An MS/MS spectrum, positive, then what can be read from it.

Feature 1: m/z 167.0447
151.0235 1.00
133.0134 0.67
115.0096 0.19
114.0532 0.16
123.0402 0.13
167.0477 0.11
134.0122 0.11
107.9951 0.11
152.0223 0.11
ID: Precursor ion composition C5H6F3N2O+; no structure assigned. Elutes at 8.7 min.

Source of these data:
Source given for the study: Colostethus panamansis
Instrument: maXis
Study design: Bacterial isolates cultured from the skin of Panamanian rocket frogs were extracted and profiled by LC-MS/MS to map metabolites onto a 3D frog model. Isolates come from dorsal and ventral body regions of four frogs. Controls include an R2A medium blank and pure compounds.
Medium: R2A broth
Setting: ventral skin
Extract: ethyl acetate
Data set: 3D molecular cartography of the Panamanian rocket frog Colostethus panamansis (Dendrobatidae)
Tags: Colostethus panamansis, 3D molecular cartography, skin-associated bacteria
